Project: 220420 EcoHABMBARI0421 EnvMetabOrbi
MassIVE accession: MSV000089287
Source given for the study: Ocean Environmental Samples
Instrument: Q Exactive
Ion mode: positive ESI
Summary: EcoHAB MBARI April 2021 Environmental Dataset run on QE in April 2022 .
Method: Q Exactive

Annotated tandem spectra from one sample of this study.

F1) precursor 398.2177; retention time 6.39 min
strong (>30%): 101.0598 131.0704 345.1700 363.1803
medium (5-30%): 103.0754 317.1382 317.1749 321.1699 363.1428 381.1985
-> Ion C20H32NO7+, likely [M+NH4]+ of C20H28O7; structure open.
Annotated peaks: 363.1803 C20H27O6+ (H2O + NH3 lost); 345.1700 C20H25O5+ (2 H2O + NH3 lost); 321.1699 C18H25O5+ (C2H7NO2 lost); 317.1749 C19H25O4+ (CH7NO3 lost); 317.1382 C18H21O5+ (C2H11NO2 lost); 131.0704 C6H11O3+; 103.0754 C5H11O2+; 101.0598 C5H9O2+

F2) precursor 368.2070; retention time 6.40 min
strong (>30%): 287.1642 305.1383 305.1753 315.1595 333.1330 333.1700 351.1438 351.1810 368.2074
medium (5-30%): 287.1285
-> Ion C19H30NO6+, likely [M+NH4]+ of C19H26O6; structure open.
Annotated peaks: 368.2074 C19H30NO6+ (precursor); 351.1810 C19H27O6+ (NH3 lost); 333.1700 C19H25O5+ (H2O + NH3 lost); 315.1595 C19H23O4+ (2 H2O + NH3 lost); 305.1753 C18H25O4+ (CH5NO2 lost); 305.1383 C17H21O5+ (C2H9NO lost); 287.1642 C18H23O3+ (CH7NO3 lost); 287.1285 C17H19O4+ (C2H11NO2 lost)

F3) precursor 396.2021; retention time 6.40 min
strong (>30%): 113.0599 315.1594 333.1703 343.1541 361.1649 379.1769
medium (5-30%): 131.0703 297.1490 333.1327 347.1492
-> Ion C20H30NO7+, likely [M+NH4]+ of C20H26O7; structure open.
Annotated peaks: 361.1649 C20H25O6+ (H2O + NH3 lost); 347.1492 C19H23O6+ (CH7NO lost); 343.1541 C20H23O5+ (2 H2O + NH3 lost); 333.1703 C19H25O5+ (CH5NO2 lost); 333.1327 C18H21O6+ (C2H9NO lost); 315.1594 C19H23O4+ (CH7NO3 lost); 297.1490 C19H21O3+ (CH9NO4 lost); 131.0703 C6H11O3+; 113.0599 C6H9O2+

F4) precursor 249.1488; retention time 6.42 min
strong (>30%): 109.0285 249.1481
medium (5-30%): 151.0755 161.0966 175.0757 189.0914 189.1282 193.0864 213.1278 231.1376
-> The ion is C15H21O3+.
Annotated peaks: 249.1481 C15H21O3+ (precursor); 231.1376 C15H19O2+ (H2O lost); 213.1278 C15H17O+ (2 H2O lost); 193.0864 C11H13O3+ (C4H8 lost); 189.1282 C13H17O+ (C2H4O2 lost); 189.0914 C12H13O2+ (C3H8O lost); 175.0757 C11H11O2+ (C4H10O lost); 161.0966 C11H13O+ (C4H8O2 lost); 151.0755 C9H11O2+ (C6H10O lost); 109.0285 C6H5O2+

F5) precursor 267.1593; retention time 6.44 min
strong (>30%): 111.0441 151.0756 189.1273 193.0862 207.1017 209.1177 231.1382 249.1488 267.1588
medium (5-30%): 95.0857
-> The ion is C15H23O4+.
Annotated peaks: 267.1588 C15H23O4+ (precursor); 249.1488 C15H21O3+ (H2O lost); 231.1382 C15H19O2+ (2 H2O lost); 209.1177 C12H17O3+ (C3H6O lost); 207.1017 C12H15O3+ (C3H8O lost); 193.0862 C11H13O3+ (C4H10O lost); 189.1273 C13H17O+ (C2H6O3 lost); 151.0756 C9H11O2+; 111.0441 C6H7O2+; 95.0857 C7H11+

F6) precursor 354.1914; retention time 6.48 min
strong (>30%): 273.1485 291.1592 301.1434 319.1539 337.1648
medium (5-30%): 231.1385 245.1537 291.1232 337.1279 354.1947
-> Ion C18H28NO6+, likely [M+NH4]+ of C18H24O6; structure open.
Annotated peaks: 354.1947 C18H28NO6+ (precursor); 337.1648 C18H25O6+ (NH3 lost); 319.1539 C18H23O5+ (H2O + NH3 lost); 301.1434 C18H21O4+ (2 H2O + NH3 lost); 291.1592 C17H23O4+ (CH5NO2 lost); 291.1232 C16H19O5+ (C2H9NO lost); 273.1485 C17H21O3+ (CH7NO3 lost); 245.1537 C16H21O2+; 231.1385 C15H19O2+

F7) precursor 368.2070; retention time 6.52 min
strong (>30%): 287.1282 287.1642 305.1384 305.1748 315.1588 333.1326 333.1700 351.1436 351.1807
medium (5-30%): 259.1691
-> Ion C19H30NO6+, likely [M+NH4]+ of C19H26O6; structure open.
Annotated peaks: 351.1807 C19H27O6+ (NH3 lost); 333.1700 C19H25O5+ (H2O + NH3 lost); 315.1588 C19H23O4+ (2 H2O + NH3 lost); 305.1748 C18H25O4+ (CH5NO2 lost); 305.1384 C17H21O5+ (C2H9NO lost); 287.1642 C18H23O3+ (CH7NO3 lost); 287.1282 C17H19O4+ (C2H11NO2 lost); 259.1691 C17H23O2+

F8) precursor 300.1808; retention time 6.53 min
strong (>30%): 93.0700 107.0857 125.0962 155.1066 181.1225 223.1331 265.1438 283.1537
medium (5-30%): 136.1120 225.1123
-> The ion is C15H26NO5+.
Annotated peaks: 283.1537 C15H23O5+ (NH3 lost); 265.1438 C15H21O4+ (H2O + NH3 lost); 225.1123 C12H17O4+ (C3H9NO lost); 223.1331 C13H19O3+ (C2H7NO2 lost); 181.1225 C11H17O2+; 155.1066 C9H15O2+; 125.0962 C8H13O+; 107.0857 C8H11+; 93.0700 C7H9+

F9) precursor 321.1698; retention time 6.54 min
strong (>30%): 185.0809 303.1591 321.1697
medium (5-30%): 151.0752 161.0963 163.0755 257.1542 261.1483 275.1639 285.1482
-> Ion C18H25O5+, likely [M+H]+ of C18H24O5; structure open.
Annotated peaks: 321.1697 C18H25O5+ (precursor); 303.1591 C18H23O4+ (H2O lost); 285.1482 C18H21O3+ (2 H2O lost); 275.1639 C17H23O3+ (CH2O2 lost); 261.1483 C16H21O3+ (C2H4O2 lost); 257.1542 C17H21O2+ (CH2O2 + H2O lost); 185.0809 C9H13O4+; 163.0755 C10H11O2+; 161.0963 C11H13O+; 151.0752 C9H11O2+

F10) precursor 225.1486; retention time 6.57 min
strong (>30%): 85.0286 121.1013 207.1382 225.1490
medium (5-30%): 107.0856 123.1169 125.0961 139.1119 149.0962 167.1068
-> The ion is C13H21O3+.
Annotated peaks: 225.1490 C13H21O3+ (precursor); 207.1382 C13H19O2+ (H2O lost); 167.1068 C10H15O2+ (C3H6O lost); 149.0962 C10H13O+ (C3H8O2 lost); 139.1119 C9H15O+ (C4H6O2 lost); 125.0961 C8H13O+; 123.1169 C9H15+; 121.1013 C9H13+; 107.0856 C8H11+; 85.0286 C4H5O2+

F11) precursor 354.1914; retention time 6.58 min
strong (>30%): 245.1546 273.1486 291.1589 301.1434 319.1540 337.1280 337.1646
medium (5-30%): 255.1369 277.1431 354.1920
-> Ion C18H28NO6+, likely [M+NH4]+ of C18H24O6; structure open.
Annotated peaks: 354.1920 C18H28NO6+ (precursor); 337.1646 C18H25O6+ (NH3 lost); 319.1540 C18H23O5+ (H2O + NH3 lost); 301.1434 C18H21O4+ (2 H2O + NH3 lost); 291.1589 C17H23O4+ (CH5NO2 lost); 277.1431 C16H21O4+ (C2H7NO2 lost); 273.1486 C17H21O3+ (CH7NO3 lost); 245.1546 C16H21O2+

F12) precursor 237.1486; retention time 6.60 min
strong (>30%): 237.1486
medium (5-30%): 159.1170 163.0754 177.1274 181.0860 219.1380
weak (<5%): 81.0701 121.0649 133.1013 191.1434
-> Level 3: related to the [M+H]+ ion of parthenolide, C=C1C(=O)OC2C1CCC(C)=CCCC1(C)OC21, with -C (-12.0000 Da). So [M+H]+ of C14H20O3. The formula is firmer than the structure.
Annotated peaks: 237.1486 C14H21O3+ (precursor); 219.1380 C14H19O2+ (H2O lost); 191.1434 C13H19O+ (CH2O2 lost); 177.1274 C12H17O+ (C2H4O2 lost); 163.0754 C10H11O2+ (C4H10O lost); 159.1170 C12H15+ (C2H6O3 lost); 133.1013 C10H13+; 121.0649 C8H9O+; 81.0701 C6H9+
